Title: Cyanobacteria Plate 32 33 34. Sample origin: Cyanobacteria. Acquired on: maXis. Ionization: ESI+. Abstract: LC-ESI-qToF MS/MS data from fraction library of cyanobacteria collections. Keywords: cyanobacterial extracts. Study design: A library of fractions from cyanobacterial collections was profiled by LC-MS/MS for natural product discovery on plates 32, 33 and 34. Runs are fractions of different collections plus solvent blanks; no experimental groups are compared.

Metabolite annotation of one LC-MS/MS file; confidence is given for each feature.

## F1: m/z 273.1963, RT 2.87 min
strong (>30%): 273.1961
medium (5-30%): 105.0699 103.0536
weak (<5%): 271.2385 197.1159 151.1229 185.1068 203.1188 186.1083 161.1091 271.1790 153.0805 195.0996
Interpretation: Ion formula C17H25N2O+; adduct and structure open.
Peak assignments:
  m/z 103.0536 C8H7+
  m/z 105.0699 C8H9+
  m/z 151.1229 C9H15N2+
  m/z 185.1068 C12H13N2+ (loss of C5H12O)
  m/z 203.1188 C12H15N2O+ (loss of C5H10)
  m/z 273.1961 C17H25N2O+ precursor

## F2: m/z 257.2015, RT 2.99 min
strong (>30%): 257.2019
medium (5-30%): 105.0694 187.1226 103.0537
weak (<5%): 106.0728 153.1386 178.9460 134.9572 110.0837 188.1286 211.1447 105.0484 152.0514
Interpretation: Ion formula C17H25N2+; adduct and structure open.
Peak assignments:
  m/z 103.0537 C8H7+
  m/z 105.0694 C8H9+
  m/z 153.1386 C9H17N2+
  m/z 187.1226 C12H15N2+ (loss of C5H10)
  m/z 257.2019 C17H25N2+ precursor

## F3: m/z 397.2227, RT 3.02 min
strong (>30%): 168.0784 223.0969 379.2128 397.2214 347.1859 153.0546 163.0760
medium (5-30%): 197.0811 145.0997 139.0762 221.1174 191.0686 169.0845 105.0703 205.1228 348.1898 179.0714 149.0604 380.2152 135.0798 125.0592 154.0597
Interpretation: Ion C21H33O7+, likely [M+H]+ of C21H32O7; structure open.
Peak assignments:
  m/z 105.0703 C8H9+
  m/z 125.0592 C7H9O2+
  m/z 135.0798 C9H11O+
  m/z 139.0762 C8H11O2+
  m/z 149.0604 C9H9O2+
  m/z 153.0546 C8H9O3+
  m/z 163.0760 C10H11O2+
  m/z 168.0784 C9H12O3+•
  m/z 197.0811 C10H13O4+
  m/z 205.1228 C13H17O2+
  m/z 221.1174 C13H17O3+
  m/z 223.0969 C12H15O4+
  m/z 347.1859 C20H27O5+ (loss of CH6O2)
  m/z 379.2128 C21H31O6+ (loss of H2O)
  m/z 397.2214 C21H33O7+ precursor

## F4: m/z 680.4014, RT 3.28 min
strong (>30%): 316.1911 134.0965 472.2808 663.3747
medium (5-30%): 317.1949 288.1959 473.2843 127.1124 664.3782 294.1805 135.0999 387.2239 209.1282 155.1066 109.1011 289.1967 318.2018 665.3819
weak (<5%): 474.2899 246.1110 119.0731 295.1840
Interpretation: Level 3: related to the [M+H]+ ion of Carmabin B, COc1ccc(CC(C(N)=O)N(C)C(=O)C(C)N(C)C(=O)C(C)NC(=O)C(Cc2ccccc2)N(C)C(=O)C(C)CC(C)CCCCC(C)=O)cc1, with -C3H6 (-42.0470 Da). So [M+H]+ of C37H53N5O7. The scaffold is a hypothesis.
Peak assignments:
  m/z 109.1011 C8H13+
  m/z 127.1124 C8H15O+
  m/z 134.0965 C9H12N+
  m/z 155.1066 C9H15O2+
  m/z 209.1282 C11H17N2O2+
  m/z 288.1959 C18H26NO2+
  m/z 294.1805 C15H24N3O3+
  m/z 316.1911 C19H26NO3+
  m/z 318.2018 C14H28N3O5+
  m/z 387.2239 C17H31N4O6+
  m/z 472.2808 C26H38N3O5+
  m/z 663.3747 C37H51N4O7+ (loss of NH3)

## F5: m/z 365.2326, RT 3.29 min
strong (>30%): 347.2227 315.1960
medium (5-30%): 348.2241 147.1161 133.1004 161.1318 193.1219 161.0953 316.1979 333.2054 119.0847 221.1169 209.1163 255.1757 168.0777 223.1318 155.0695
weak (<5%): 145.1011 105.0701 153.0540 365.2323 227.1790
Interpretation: Ion C21H33O5+, likely [M+H]+ of C21H32O5; structure open.
Peak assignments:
  m/z 105.0701 C8H9+
  m/z 119.0847 C9H11+
  m/z 133.1004 C10H13+
  m/z 145.1011 C11H13+
  m/z 147.1161 C11H15+
  m/z 153.0540 C8H9O3+
  m/z 155.0695 C8H11O3+
  m/z 161.0953 C11H13O+
  m/z 161.1318 C12H17+
  m/z 193.1219 C12H17O2+
  m/z 209.1163 C12H17O3+
  m/z 221.1169 C13H17O3+
  m/z 223.1318 C13H19O3+
  m/z 227.1790 C17H23+
  m/z 255.1757 C18H23O+
  m/z 315.1960 C20H27O3+ (loss of CH6O2)
  m/z 333.2054 C20H29O4+ (loss of CH4O)
  m/z 347.2227 C21H31O4+ (loss of H2O)
  m/z 365.2323 C21H33O5+ precursor

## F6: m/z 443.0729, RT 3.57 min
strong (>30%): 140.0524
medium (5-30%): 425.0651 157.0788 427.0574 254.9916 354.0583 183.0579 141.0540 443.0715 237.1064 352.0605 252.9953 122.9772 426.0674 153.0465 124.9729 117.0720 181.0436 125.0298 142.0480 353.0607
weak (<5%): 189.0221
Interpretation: Ion C17H26Cl3N2O3S+, likely [M+H]+ of C17H25Cl3N2O3S; structure open.
Peak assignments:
  m/z 140.0524 C7H10NS+
  m/z 153.0465 C9H10Cl+
  m/z 354.0583 C13H20Cl2N2O3S+•
  m/z 443.0715 C17H26Cl3N2O3S+ precursor

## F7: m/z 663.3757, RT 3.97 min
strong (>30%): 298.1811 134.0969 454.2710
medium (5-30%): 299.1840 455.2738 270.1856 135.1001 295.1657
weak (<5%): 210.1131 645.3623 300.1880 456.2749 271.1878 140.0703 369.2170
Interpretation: Ion C37H51N4O7+, likely [M+H]+ of C37H50N4O7; structure open. Class: Carboxylic acids and derivatives.
Candidates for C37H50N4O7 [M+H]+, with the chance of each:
  C#CCCCCC(C)C(=O)N(C)C(Cc1ccccc1)C(=O)NC(C)C(=O)N(C)C(C)C(=O)N(C)C(Cc1ccc(OC)cc1)C(=O)O (in silico) 13%
  not listed 87%
Peak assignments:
  m/z 134.0969 C9H12N+
  m/z 210.1131 C11H16NO3+
  m/z 270.1856 C18H24NO+
  m/z 295.1657 C15H23N2O4+
  m/z 298.1811 C19H24NO2+
  m/z 645.3623 C37H49N4O6+ (loss of H2O)

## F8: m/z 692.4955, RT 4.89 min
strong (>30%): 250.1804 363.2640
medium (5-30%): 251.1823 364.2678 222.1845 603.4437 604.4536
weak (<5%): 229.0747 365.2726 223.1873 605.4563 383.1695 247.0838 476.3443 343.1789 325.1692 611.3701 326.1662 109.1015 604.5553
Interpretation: Ion C37H66N5O7+, likely [M+H]+ of C37H65N5O7; structure open.
Candidates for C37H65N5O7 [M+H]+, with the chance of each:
  C#CCCCCC(C)C(=O)N(C)C(C(=O)N(C)C(C(=O)NC(C(=O)N(C)C(C(=O)NC(C)C(=O)O)C(C)CC)C(C)CC)C(C)C)C(C)C (in silico) 22%
  not listed 78%
Peak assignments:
  m/z 222.1845 C14H24NO+
  m/z 229.0747 C16H9N2+
  m/z 250.1804 C15H24NO2+
  m/z 363.2640 C21H35N2O3+
  m/z 603.4437 C34H59N4O5+ (loss of C3H7NO2)

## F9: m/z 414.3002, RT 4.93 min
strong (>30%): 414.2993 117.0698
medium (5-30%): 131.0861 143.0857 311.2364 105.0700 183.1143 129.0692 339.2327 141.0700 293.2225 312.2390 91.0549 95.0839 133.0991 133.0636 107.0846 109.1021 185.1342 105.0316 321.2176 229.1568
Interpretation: Ion formula C26H40NO3+; adduct and structure open.
Peak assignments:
  m/z 91.0549 C7H7+
  m/z 105.0700 C8H9+
  m/z 107.0846 C8H11+
  m/z 109.1021 C8H13+
  m/z 117.0698 C9H9+
  m/z 129.0692 C10H9+
  m/z 131.0861 C10H11+
  m/z 141.0700 C11H9+
  m/z 143.0857 C11H11+
  m/z 311.2364 C22H31O+
  m/z 339.2327 C23H31O2+ (loss of C3H9NO)
  m/z 414.2993 C26H40NO3+ precursor

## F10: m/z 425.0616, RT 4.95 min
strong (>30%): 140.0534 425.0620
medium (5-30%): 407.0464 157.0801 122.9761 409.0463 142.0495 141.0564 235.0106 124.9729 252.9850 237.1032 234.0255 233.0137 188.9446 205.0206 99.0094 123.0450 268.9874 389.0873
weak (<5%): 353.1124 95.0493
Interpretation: Ion C17H24Cl3N2O2S+, likely [M+H]+ of C17H23Cl3N2O2S; structure open. Class: Fatty Acyls.
Peak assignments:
  m/z 95.0493 C6H7O+
  m/z 122.9761 C4H5Cl2+
  m/z 123.0450 C7H7O2+
  m/z 140.0534 C7H10NS+
  m/z 157.0801 C7H13N2S+
  m/z 205.0206 C7H10ClN2OS+
  m/z 235.0106 C10H13Cl2S+
  m/z 237.1032 C14H18ClO+
  m/z 252.9850 C9H11Cl2O2S+
  m/z 389.0873 C17H23Cl2N2O2S+ (loss of HCl)
  m/z 425.0620 C17H24Cl3N2O2S+ precursor

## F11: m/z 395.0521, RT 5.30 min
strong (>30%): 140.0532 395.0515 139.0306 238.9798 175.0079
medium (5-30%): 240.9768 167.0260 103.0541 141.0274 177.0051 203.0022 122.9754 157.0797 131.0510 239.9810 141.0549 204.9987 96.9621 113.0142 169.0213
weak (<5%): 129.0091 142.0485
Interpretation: Ion C16H22Cl3N2OS+, likely [M+H]+ of C16H21Cl3N2OS; structure open. Class: Fatty Acyls.
Candidates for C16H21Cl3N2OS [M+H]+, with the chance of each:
  CC(C)C(NC(=O)C=CC=CCC(C)C(Cl)(Cl)Cl)c1nccs1 49%
  not listed 51%
Peak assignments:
  m/z 103.0541 C8H7+
  m/z 113.0142 C6H6Cl+
  m/z 129.0091 C6H6ClO+
  m/z 139.0306 C8H8Cl+
  m/z 140.0532 C7H10NS+
  m/z 157.0797 C7H13N2S+
  m/z 167.0260 C9H8ClO+
  m/z 203.0022 C9H9Cl2O+
  m/z 395.0515 C16H22Cl3N2OS+ precursor

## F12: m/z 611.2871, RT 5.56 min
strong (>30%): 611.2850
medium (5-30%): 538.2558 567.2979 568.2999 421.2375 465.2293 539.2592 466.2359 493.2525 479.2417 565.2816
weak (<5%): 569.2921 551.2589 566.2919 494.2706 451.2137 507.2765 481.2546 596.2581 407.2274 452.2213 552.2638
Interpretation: Ion C35H39N4O6+, likely [M+H]+ of C35H38N4O6; structure open. Class: Tetrapyrroles and derivatives.
Peak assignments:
  m/z 407.2274 C20H31N4O5+
  m/z 452.2213 C30H30NO3+
  m/z 465.2293 C29H29N4O2+
  m/z 481.2546 C27H35N3O5+•
  m/z 494.2706 C33H36NO3+
  m/z 538.2558 C34H36NO5+ (loss of CH3N3O)
  m/z 552.2638 C34H36N2O5+•
  m/z 565.2816 C34H37N4O4+ (loss of CH2O2)
  m/z 566.2919 C34H38N4O4+•
  m/z 567.2979 C34H39N4O4+ (loss of CO2)
  m/z 569.2921 C34H39N3O5+•
  m/z 611.2850 C35H39N4O6+ precursor

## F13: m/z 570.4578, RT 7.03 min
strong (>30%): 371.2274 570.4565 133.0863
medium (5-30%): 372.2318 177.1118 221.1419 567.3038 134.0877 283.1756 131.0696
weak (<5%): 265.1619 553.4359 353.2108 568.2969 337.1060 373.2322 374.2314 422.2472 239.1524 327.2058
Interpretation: Ion C29H64NO9+, likely [M+NH4]+ of C29H60O9; structure open.
Candidates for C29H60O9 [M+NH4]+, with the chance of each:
  CCCCCCCCCCCC(C)OCCOCCOCCOCCOCCOCCOCCOCCO 23%
  CCCCCCCCCCCCCOCCOCCOCCOCCOCCOCCOCCOCCO 6%
  CCCCCCC(CCCCCC)OCCOCCOCCOCCOCCOCCOCCOCCO (in silico) 3%
  not listed 68%
Peak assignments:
  m/z 131.0696 C6H11O3+
  m/z 133.0863 C6H13O3+
  m/z 177.1118 C8H17O4+
  m/z 283.1756 C12H27O7+
  m/z 371.2274 C16H35O9+
  m/z 570.4565 C29H64NO9+ precursor
